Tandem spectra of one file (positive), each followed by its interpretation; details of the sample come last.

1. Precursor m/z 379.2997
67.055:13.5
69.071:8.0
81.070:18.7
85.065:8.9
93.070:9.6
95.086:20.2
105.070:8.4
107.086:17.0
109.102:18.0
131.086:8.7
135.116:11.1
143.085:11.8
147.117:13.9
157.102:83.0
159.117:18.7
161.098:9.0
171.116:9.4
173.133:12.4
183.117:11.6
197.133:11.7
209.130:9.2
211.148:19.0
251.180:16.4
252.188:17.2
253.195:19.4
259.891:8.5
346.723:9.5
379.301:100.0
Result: Composition C27H39O+; not identified further. Likely class: Steroids and steroid derivatives. Retention 236 s.
Fragment ions: 67.055 = C5H7+; 69.071 = C5H9+; 81.070 = C6H9+; 85.065 = C5H9O+; 93.070 = C7H9+; 95.086 = C7H11+; 105.070 = C8H9+; 107.086 = C8H11+; 109.102 = C8H13+; 131.086 = C10H11+; 135.116 = C10H15+; 143.085 = C11H11+; 147.117 = C11H15+; 157.102 = C12H13+; 159.117 = C12H15+; 171.116 = C13H15+; 173.133 = C13H17+; 183.117 = C14H15+ (C13H24O lost); 197.133 = C15H17+ (C12H22O lost); 211.148 = C16H19+ (C11H20O lost); 251.180 = C19H23+ (C8H16O lost); 252.188 = C19H24+•; 253.195 = C19H25+ (C8H14O lost); 379.301 = C27H39O+ precursor

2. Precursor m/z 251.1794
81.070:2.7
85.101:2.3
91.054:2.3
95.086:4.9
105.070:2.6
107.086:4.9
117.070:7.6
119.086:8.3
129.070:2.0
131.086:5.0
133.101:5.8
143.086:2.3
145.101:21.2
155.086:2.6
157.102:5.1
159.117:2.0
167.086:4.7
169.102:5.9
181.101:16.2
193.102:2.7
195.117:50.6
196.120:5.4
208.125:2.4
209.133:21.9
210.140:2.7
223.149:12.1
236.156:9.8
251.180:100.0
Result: Composition C19H23+; not identified further. Retention 239 s.
Fragment ions: 81.070 = C6H9+ (C13H14 lost); 85.101 = C6H13+ (C13H10 lost); 91.054 = C7H7+ (C12H16 lost); 95.086 = C7H11+ (C12H12 lost); 105.070 = C8H9+ (C11H14 lost); 107.086 = C8H11+ (C11H12 lost); 117.070 = C9H9+ (C10H14 lost); 119.086 = C9H11+ (C10H12 lost); 131.086 = C10H11+ (C9H12 lost); 133.101 = C10H13+ (C9H10 lost); 143.086 = C11H11+ (C8H12 lost); 145.101 = C11H13+ (C8H10 lost); 155.086 = C12H11+ (C7H12 lost); 157.102 = C12H13+ (C7H10 lost); 167.086 = C13H11+ (C6H12 lost); 169.102 = C13H13+ (C6H10 lost); 181.101 = C14H13+ (C5H10 lost); 193.102 = C15H13+ (C4H10 lost); 195.117 = C15H15+ (C4H8 lost); 209.133 = C16H17+ (C3H6 lost); 223.149 = C17H19+ (C2H4 lost); 236.156 = C18H20+•; 251.180 = C19H23+ precursor

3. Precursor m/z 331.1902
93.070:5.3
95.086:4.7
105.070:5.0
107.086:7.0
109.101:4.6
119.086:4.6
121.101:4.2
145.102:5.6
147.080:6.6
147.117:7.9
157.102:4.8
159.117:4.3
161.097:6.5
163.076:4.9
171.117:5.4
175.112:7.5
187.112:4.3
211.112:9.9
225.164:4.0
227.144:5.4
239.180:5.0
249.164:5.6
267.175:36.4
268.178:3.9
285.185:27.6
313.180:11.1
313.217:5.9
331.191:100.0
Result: Composition C20H27O4+; not identified further. Retention 229 s.
Fragment ions: 93.070 = C7H9+; 95.086 = C7H11+; 105.070 = C8H9+; 107.086 = C8H11+; 109.101 = C8H13+; 119.086 = C9H11+; 121.101 = C9H13+; 145.102 = C11H13+ (C9H14O4 lost); 147.080 = C10H11O+ (C10H16O3 lost); 147.117 = C11H15+ (C9H12O4 lost); 157.102 = C12H13+ (C8H14O4 lost); 159.117 = C12H15+ (C8H12O4 lost); 161.097 = C11H13O+ (C9H14O3 lost); 163.076 = C10H11O2+ (C10H16O2 lost); 171.117 = C13H15+ (C7H12O4 lost); 175.112 = C12H15O+ (C8H12O3 lost); 187.112 = C13H15O+ (C7H12O3 lost); 211.112 = C15H15O+ (C5H12O3 lost); 225.164 = C17H21+ (C3H6O4 lost); 227.144 = C16H19O+ (C4H8O3 lost); 239.180 = C18H23+ (C2H4O4 lost); 249.164 = C19H21+ (CH6O4 lost); 267.175 = C19H23O+ (CH2O2 + H2O lost); 285.185 = C19H25O2+ (CH2O2 lost); 313.180 = C20H25O3+ (H2O lost); 331.191 = C20H27O4+ precursor

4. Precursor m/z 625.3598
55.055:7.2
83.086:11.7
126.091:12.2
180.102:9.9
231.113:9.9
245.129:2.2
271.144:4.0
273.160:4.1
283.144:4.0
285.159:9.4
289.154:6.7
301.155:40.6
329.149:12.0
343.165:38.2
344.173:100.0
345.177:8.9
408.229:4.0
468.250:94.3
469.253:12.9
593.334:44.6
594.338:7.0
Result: C34H49N4O7+; most likely C34H48N4O7 as [M+H]+. No structure assigned. Retention 229 s.
Fragment ions: 55.055 = C4H7+; 83.086 = C6H11+; 126.091 = C7H12NO+; 180.102 = C10H14NO2+; 231.113 = C13H15N2O2+; 273.160 = C16H21N2O2+; 285.159 = C17H21N2O2+; 289.154 = C16H21N2O3+; 301.155 = C17H21N2O3+; 329.149 = C18H21N2O4+; 343.165 = C19H23N2O4+; 344.173 = C19H24N2O4+•; 468.250 = C26H34N3O5+ (C8H15NO2 lost); 593.334 = C33H45N4O6+ (CH4O lost)

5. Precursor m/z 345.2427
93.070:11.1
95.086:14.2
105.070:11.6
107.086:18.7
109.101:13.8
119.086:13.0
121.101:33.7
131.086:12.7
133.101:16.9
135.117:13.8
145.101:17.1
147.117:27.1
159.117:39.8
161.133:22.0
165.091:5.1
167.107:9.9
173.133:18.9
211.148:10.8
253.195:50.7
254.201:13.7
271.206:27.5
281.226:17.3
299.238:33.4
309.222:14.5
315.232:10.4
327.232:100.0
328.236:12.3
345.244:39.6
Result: Composition C22H33O3+; not identified further. Retention 237 s.
Fragment ions: 93.070 = C7H9+; 95.086 = C7H11+; 105.070 = C8H9+; 107.086 = C8H11+; 109.101 = C8H13+; 119.086 = C9H11+; 121.101 = C9H13+; 131.086 = C10H11+; 133.101 = C10H13+; 135.117 = C10H15+; 145.101 = C11H13+; 147.117 = C11H15+ (C11H18O3 lost); 159.117 = C12H15+ (C10H18O3 lost); 161.133 = C12H17+ (C10H16O3 lost); 165.091 = C10H13O2+ (C12H20O lost); 167.107 = C10H15O2+ (C12H18O lost); 173.133 = C13H17+ (C9H16O3 lost); 211.148 = C16H19+ (C6H14O3 lost); 253.195 = C19H25+ (C3H8O3 lost); 271.206 = C19H27O+ (C3H6O2 lost); 281.226 = C21H29+ (CH2O2 + H2O lost); 299.238 = C21H31O+ (CH2O2 lost); 309.222 = C22H29O+ (2 H2O lost); 315.232 = C21H31O2+ (CH2O lost); 327.232 = C22H31O2+ (H2O lost); 345.244 = C22H33O3+ precursor
Ranked candidates: 0.17 Dinorhyocholic acid, CC(C(=O)O)C1CCC2C3C(O)C(O)C4CC(O)CCC4(C)C3CCC12C as [M+H-2H2O]+; 0.09 CC1C(=O)OC2CC3C4CCC5CC6OC6CC5(C)C4CCC3(C)C21 as [M+H]+; 0.07 CC1C(=O)OC2CC3C4CCC5CC(O)C(O)CC5(C)C4CCC3(C)C21 as [M+H-H2O]+; 0.04 CC(C(=O)O)C1CCC2C3CC(=O)C45CC4CCC5(C)C3CCC12C as [M+H]+; 0.04 CC1C(=O)OC2CC3C4CCC5CC(=O)CCC5(C)C4CCC3(C)C21 as [M+H]+; 0.59 other

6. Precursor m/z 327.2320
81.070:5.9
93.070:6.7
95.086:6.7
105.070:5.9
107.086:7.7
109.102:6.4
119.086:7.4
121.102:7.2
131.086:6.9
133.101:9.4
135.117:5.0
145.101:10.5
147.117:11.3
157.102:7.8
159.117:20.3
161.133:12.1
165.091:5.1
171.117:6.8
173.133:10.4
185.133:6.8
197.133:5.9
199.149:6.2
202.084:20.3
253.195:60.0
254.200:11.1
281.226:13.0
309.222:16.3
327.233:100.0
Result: Composition C22H31O2+; not identified further. Likely class: Steroids and steroid derivatives. Retention 237 s.
Fragment ions: 81.070 = C6H9+; 93.070 = C7H9+; 95.086 = C7H11+; 105.070 = C8H9+; 107.086 = C8H11+; 109.102 = C8H13+; 119.086 = C9H11+; 121.102 = C9H13+; 131.086 = C10H11+ (C12H20O2 lost); 133.101 = C10H13+ (C12H18O2 lost); 135.117 = C10H15+ (C12H16O2 lost); 145.101 = C11H13+ (C11H18O2 lost); 147.117 = C11H15+ (C11H16O2 lost); 157.102 = C12H13+ (C10H18O2 lost); 159.117 = C12H15+ (C10H16O2 lost); 161.133 = C12H17+ (C10H14O2 lost); 165.091 = C10H13O2+ (C12H18 lost); 171.117 = C13H15+ (C9H16O2 lost); 173.133 = C13H17+ (C9H14O2 lost); 185.133 = C14H17+ (C8H14O2 lost); 197.133 = C15H17+ (C7H14O2 lost); 199.149 = C15H19+ (C7H12O2 lost); 253.195 = C19H25+ (C3H6O2 lost); 281.226 = C21H29+ (CH2O2 lost); 309.222 = C22H29O+ (H2O lost); 327.233 = C22H31O2+ precursor

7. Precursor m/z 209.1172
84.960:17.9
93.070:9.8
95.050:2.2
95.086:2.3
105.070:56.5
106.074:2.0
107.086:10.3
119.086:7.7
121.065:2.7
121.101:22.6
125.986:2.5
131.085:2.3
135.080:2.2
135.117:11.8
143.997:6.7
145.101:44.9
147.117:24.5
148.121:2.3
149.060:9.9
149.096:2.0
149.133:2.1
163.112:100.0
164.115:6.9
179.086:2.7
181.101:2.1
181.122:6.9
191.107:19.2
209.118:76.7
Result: Composition C12H17O3+; not identified further. Retention 228 s.
Fragment ions: 93.070 = C7H9+ (C5H8O3 lost); 105.070 = C8H9+ (C4H8O3 lost); 107.086 = C8H11+ (C4H6O3 lost); 119.086 = C9H11+ (C3H6O3 lost); 121.101 = C9H13+ (C3H4O3 lost); 135.117 = C10H15+ (C2H2O3 lost); 145.101 = C11H13+ (CH2O2 + H2O lost); 147.117 = C11H15+ (CH2O3 lost); 149.060 = C9H9O2+ (C3H8O lost); 163.112 = C11H15O+ (CH2O2 lost); 181.122 = C11H17O2+ (CO lost); 191.107 = C12H15O2+ (H2O lost); 209.118 = C12H17O3+ precursor

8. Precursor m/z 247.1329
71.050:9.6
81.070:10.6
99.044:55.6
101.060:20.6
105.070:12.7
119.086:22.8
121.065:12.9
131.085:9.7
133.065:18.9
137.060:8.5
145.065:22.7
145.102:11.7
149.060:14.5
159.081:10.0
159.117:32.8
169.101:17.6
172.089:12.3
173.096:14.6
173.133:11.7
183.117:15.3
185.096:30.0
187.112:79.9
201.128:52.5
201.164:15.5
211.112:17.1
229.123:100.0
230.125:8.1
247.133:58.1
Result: Composition C15H19O3+; not identified further. Retention 239 s.
Fragment ions: 71.050 = C4H7O+ (C11H12O2 lost); 81.070 = C6H9+ (C9H10O3 lost); 99.044 = C5H7O2+ (C10H12O lost); 101.060 = C5H9O2+ (C10H10O lost); 105.070 = C8H9+ (C7H10O3 lost); 119.086 = C9H11+ (C6H8O3 lost); 121.065 = C8H9O+ (C7H10O2 lost); 131.085 = C10H11+ (C5H8O3 lost); 133.065 = C9H9O+ (C6H10O2 lost); 137.060 = C8H9O2+ (C7H10O lost); 145.065 = C10H9O+ (C5H10O2 lost); 145.102 = C11H13+ (C4H6O3 lost); 149.060 = C9H9O2+ (C6H10O lost); 159.081 = C11H11O+ (C4H8O2 lost); 159.117 = C12H15+ (C3H4O3 lost); 169.101 = C13H13+ (C2H6O3 lost); 172.089 = C12H12O+•; 173.096 = C12H13O+ (C3H6O2 lost); 173.133 = C13H17+ (C2H2O3 lost); 183.117 = C14H15+ (CH2O2 + H2O lost); 185.096 = C13H13O+ (C2H6O2 lost); 187.112 = C13H15O+ (C2H4O2 lost); 201.128 = C14H17O+ (CH2O2 lost); 211.112 = C15H15O+ (2 H2O lost); 229.123 = C15H17O2+ (H2O lost); 247.133 = C15H19O3+ precursor

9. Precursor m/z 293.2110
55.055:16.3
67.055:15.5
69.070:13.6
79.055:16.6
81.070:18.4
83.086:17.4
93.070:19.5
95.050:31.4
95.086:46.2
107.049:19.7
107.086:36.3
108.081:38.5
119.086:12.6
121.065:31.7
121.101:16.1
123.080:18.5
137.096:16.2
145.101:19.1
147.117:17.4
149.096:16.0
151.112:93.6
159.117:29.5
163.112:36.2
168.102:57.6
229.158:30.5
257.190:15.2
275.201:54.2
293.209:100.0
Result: Composition C18H29O3+; not identified further. Retention 235 s.
Fragment ions: 55.055 = C4H7+; 67.055 = C5H7+; 69.070 = C5H9+; 79.055 = C6H7+; 81.070 = C6H9+; 83.086 = C6H11+; 93.070 = C7H9+; 95.050 = C6H7O+ (C12H22O2 lost); 95.086 = C7H11+ (C11H18O3 lost); 107.049 = C7H7O+ (C11H22O2 lost); 107.086 = C8H11+ (C10H18O3 lost); 119.086 = C9H11+ (C9H18O3 lost); 121.065 = C8H9O+ (C10H20O2 lost); 121.101 = C9H13+ (C9H16O3 lost); 123.080 = C8H11O+ (C10H18O2 lost); 137.096 = C9H13O+ (C9H16O2 lost); 145.101 = C11H13+ (C7H16O3 lost); 147.117 = C11H15+ (C7H14O3 lost); 149.096 = C10H13O+ (C8H16O2 lost); 151.112 = C10H15O+ (C8H14O2 lost); 159.117 = C12H15+ (C6H14O3 lost); 163.112 = C11H15O+ (C7H14O2 lost); 229.158 = C16H21O+ (C2H8O2 lost); 257.190 = C18H25O+ (2 H2O lost); 275.201 = C18H27O2+ (H2O lost); 293.209 = C18H29O3+ precursor
Ranked candidates: 0.09 10-OPDA, CCC=CCC1C=CC(=O)C1CCCCCCCC(=O)O as [M+H]+; 0.04 8-(3-hydroxy-5-oxo-2-pent-2-enylcyclopentyl)octanoic acid, CCC=CCC1C(O)CC(=O)C1CCCCCCCC(=O)O as [M+H-H2O]+; 0.87 other

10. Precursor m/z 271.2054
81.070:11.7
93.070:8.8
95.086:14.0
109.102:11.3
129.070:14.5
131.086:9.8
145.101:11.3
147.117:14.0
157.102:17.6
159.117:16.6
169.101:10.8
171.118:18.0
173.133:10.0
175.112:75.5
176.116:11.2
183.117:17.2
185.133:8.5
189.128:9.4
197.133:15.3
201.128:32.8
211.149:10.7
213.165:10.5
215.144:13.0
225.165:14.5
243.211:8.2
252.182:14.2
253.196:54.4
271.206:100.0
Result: Composition C19H27O+; not identified further. Retention 237 s.
Fragment ions: 81.070 = C6H9+ (C13H18O lost); 93.070 = C7H9+ (C12H18O lost); 95.086 = C7H11+ (C12H16O lost); 109.102 = C8H13+ (C11H14O lost); 129.070 = C10H9+ (C9H18O lost); 131.086 = C10H11+ (C9H16O lost); 145.101 = C11H13+ (C8H14O lost); 147.117 = C11H15+ (C8H12O lost); 157.102 = C12H13+ (C7H14O lost); 159.117 = C12H15+ (C7H12O lost); 169.101 = C13H13+ (C6H14O lost); 171.118 = C13H15+ (C6H12O lost); 173.133 = C13H17+ (C6H10O lost); 175.112 = C12H15O+ (C7H12 lost); 183.117 = C14H15+ (C5H12O lost); 185.133 = C14H17+ (C5H10O lost); 189.128 = C13H17O+ (C6H10 lost); 197.133 = C15H17+ (C4H10O lost); 201.128 = C14H17O+ (C5H10 lost); 211.149 = C16H19+ (C3H8O lost); 213.165 = C16H21+ (C3H6O lost); 215.144 = C15H19O+ (C4H8 lost); 225.165 = C17H21+ (C2H6O lost); 243.211 = C18H27+ (CO lost); 253.196 = C19H25+ (H2O lost); 271.206 = C19H27O+ precursor

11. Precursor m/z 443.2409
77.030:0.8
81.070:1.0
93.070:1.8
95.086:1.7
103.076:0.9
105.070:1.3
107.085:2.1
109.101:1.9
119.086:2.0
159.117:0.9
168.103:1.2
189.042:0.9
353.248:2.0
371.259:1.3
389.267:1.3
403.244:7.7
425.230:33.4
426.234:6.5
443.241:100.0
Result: C24H36NaO6+; most likely C24H36O6 as [M+Na]+. No structure assigned. Retention 237 s.
Fragment ions: 93.070 = C7H9+; 95.086 = C7H11+; 107.085 = C8H11+; 109.101 = C8H13+; 119.086 = C9H11+; 425.230 = C24H34NaO5+ (H2O lost); 443.241 = C24H36NaO6+ precursor

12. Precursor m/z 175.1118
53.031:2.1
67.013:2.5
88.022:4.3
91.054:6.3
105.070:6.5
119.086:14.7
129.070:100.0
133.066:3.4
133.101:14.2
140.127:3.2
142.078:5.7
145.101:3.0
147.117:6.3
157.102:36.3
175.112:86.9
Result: Composition C12H15O+; not identified further. Retention 239 s.
Fragment ions: 91.054 = C7H7+ (C5H8O lost); 105.070 = C8H9+ (C4H6O lost); 119.086 = C9H11+ (C3H4O lost); 129.070 = C10H9+ (C2H6O lost); 133.101 = C10H13+ (C2H2O lost); 147.117 = C11H15+ (CO lost); 157.102 = C12H13+ (H2O lost); 175.112 = C12H15O+ precursor

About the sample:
Sample origin: Rattus norvegicus
Instrument: Q Exactive
Preparation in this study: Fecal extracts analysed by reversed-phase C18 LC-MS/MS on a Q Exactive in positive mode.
Material: feces
Setting: chronic disruption of rhythms
Treatment: prebiotic diet
Project: ONR Primary - Rat - fecal
Repository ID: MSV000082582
